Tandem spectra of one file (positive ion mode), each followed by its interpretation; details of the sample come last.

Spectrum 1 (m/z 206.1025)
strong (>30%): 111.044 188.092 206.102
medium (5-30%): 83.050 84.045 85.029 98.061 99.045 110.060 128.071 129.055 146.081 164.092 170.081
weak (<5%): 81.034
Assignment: Assigned ions: 188.092 C8H14NO4+, 146.081 C6H12NO3+, 111.044 C6H7O2+. Composition C8H16NO5+; not identified further. Class: Organooxygen compounds. Elutes at 0.7 min.

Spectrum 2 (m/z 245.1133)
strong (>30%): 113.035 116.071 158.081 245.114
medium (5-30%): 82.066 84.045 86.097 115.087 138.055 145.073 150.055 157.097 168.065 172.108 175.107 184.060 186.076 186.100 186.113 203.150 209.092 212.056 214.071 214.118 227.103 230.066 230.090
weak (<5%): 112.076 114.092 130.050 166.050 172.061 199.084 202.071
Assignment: C10H17N2O5+; most likely C10H16N2O5 as [M+H]+. No structure assigned. Elutes at 0.8 min.
Ranked candidates for C10H16N2O5 [M+H]+: Prolylglutamic acid, O=C(O)CCC(NC(=O)C1CCCN1)C(=O)O, p=7%; gamma-Glutamylproline, NC(CCC(=O)N1CCCC1C(=O)O)C(=O)O, p=5%; something else, p=88%

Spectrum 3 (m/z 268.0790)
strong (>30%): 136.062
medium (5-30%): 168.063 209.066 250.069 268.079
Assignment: C10H15NNaO6+; most likely C10H15NO6 as [M+Na]+. No structure assigned. Class: Carboxylic acids and derivatives. Another ion of the same compound would help confirm this. Elutes at 0.8 min.

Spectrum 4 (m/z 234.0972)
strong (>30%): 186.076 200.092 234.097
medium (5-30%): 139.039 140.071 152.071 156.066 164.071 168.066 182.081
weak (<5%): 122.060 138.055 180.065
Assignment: C9H16NO6+; most likely C9H15NO6 as [M+H]+. No structure assigned. Elutes at 0.8 min.

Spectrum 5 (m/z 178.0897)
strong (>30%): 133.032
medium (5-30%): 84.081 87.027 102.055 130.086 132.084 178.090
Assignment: C7H16NO2S+; most likely C7H15NO2S as [M+H]+. No structure assigned. Class: Carboxylic acids and derivatives. Elutes at 0.8 min.
Ranked candidates for C7H15NO2S [M+H]+: 2-(dimethylamino)-4-methylsulfanylbutanoic acid, CSCCC(C(=O)O)N(C)C, p=35%; 2-(ethylamino)-4-methylsulfanylbutanoic acid, CCNC(CCSC)C(=O)O, p=6%; something else, p=59%

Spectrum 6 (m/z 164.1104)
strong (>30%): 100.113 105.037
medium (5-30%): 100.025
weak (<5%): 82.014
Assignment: Peaks explained: 105.037 C4H9OS+, 100.113 C6H14N+. C7H18NOS+; most likely C7H17NOS as [M+H]+. No structure assigned. Elutes at 0.9 min.
Ranked candidates for C7H17NOS [M+H]+: 3-methylsulfinyl-N-propylpropan-1-amine, CCCNCCCS(C)=O, p=12%; 3-methylsulfinyl-N-propan-2-ylpropan-1-amine, CC(C)NCCCS(C)=O, p=4%; something else, p=84%

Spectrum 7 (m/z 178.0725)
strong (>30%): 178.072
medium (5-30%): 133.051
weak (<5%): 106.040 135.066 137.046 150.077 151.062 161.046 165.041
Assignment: C7H8N5O+; most likely C7H7N5O as [M+H]+. No structure assigned. Elutes at 1.0 min.
Ranked candidates for C7H7N5O [M+H]+: 2-Amino-4-hydroxypteridine, Cc1cnc2[nH]c(=N)nc(O)c2n1, p=10%; 2-(methylamino)-1H-pteridin-4-one, CNc1nc(=O)c2nccnc2[nH]1, p=5%; something else, p=85%

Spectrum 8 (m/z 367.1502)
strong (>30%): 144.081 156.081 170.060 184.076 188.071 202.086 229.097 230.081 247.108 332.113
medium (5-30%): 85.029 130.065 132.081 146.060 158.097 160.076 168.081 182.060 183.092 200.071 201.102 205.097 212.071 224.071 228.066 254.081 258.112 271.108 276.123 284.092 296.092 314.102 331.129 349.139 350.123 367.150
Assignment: Ion C17H23N2O7+; neutral C17H22N2O7, RDBE 8; structure open. Elutes at 1.0 min.

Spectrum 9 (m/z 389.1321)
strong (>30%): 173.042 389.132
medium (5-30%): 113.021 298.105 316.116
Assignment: C17H22N2NaO7+; most likely C17H22N2O7 as [M+Na]+. No structure assigned. Elutes at 1.0 min.
Ranked candidates for C17H22N2O7 [M+Na]+: O=C(O)C1Cc2c([nH]c3ccccc23)C(C(O)C(O)C(O)C(O)CO)N1, p=49%; Tryptophan 2-C-mannoside, NC(Cc1c(C2OC(CO)C(O)C(O)C2O)[nH]c2ccccc12)C(=O)O, p=15%; CCC(O)C(O)(O)C(O)(O)C1NC(C(=O)O)Cc2c1[nH]c1ccccc21, p=4%; something else, p=32%

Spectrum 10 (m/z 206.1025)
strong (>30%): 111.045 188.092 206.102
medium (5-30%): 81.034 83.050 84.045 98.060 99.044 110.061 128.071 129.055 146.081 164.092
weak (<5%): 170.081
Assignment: C8H16NO5+; most likely C8H15NO5 as [M+H]+. No structure assigned. Class: Organooxygen compounds. Elutes at 1.4 min.
Ranked candidates: 1-Deoxy-N-acetylglucosamine, CC(=O)NC1COC(CO)C(O)C1O as [M+H]+, p=24%; N-(1,3,4,5,6-pentahydroxyhexan-2-yl)acetamide, CC(=O)NC(CO)C(O)C(O)C(O)CO as [M+H-H2O]+, p=8%; CC(=O)NC1C(O)COC(CO)C1O as [M+H]+, p=7%; CC(=O)NCC1OC(CO)C(O)C1O as [M+H]+, p=6%; CC(=O)NC1COC(C(O)CO)C1O as [M+H]+, p=5%; something else, p=50%

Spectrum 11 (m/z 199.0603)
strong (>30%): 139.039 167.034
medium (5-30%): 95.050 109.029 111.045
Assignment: C9H11O5+; most likely C9H10O5 as [M+H]+. No structure assigned. Elutes at 1.6 min.

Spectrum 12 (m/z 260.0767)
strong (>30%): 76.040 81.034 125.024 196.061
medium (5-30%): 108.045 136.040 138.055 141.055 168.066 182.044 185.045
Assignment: Assigned ions: 125.024 C6H5O3+, 81.034 C5H5O+. C10H14NO7+; most likely C10H13NO7 as [M+H]+. No structure assigned. Class: Carboxylic acids and derivatives. Elutes at 2.1 min.

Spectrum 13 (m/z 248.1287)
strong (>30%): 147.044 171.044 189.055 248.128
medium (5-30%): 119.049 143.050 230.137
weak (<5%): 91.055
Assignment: Composition C14H18NO3+; not identified further. Elutes at 2.8 min.

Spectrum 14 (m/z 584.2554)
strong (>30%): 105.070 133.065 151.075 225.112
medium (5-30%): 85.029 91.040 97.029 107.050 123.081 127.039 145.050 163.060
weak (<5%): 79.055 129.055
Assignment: C24H42NO15+; most likely C24H38O15 as [M+NH4]+. No structure assigned. Elutes at 3.0 min.

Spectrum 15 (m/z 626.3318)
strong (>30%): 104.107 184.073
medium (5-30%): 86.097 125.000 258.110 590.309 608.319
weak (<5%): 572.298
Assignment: C28H53NO12P+; most likely C28H52NO12P as [M+H]+. No structure assigned. Elutes at 3.0 min.

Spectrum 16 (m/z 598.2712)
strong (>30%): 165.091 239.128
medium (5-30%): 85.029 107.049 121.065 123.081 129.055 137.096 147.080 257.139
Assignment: C25H44NO15+; most likely C25H40O15 as [M+NH4]+. No structure assigned. Elutes at 3.1 min.

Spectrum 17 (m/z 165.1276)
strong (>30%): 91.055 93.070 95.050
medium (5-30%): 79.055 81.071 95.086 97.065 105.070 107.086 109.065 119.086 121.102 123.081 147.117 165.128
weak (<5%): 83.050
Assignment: Main product ions: 95.050 C6H7O+, 93.070 C7H9+, 91.055 C7H7+, 81.071 C6H9+. Composition C11H17O+; not identified further. Elutes at 3.1 min.

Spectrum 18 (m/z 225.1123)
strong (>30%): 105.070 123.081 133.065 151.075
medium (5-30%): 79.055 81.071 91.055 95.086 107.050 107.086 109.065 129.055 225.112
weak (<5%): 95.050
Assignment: Fragment formulas: 151.075 C9H11O2+, 123.081 C8H11O+, 105.070 C8H9+. Composition C12H17O4+; not identified further. Elutes at 3.1 min.

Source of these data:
Species: Stachytarpheta cayennensis
Instrument: Q Exactive
Run details: extract: methanol-water (4:1); material: plant; latitude and longitude as deposited: 21.64 N, 158.07 W; method: C18 reverse phase, positive mode, Q Exactive
Dataset: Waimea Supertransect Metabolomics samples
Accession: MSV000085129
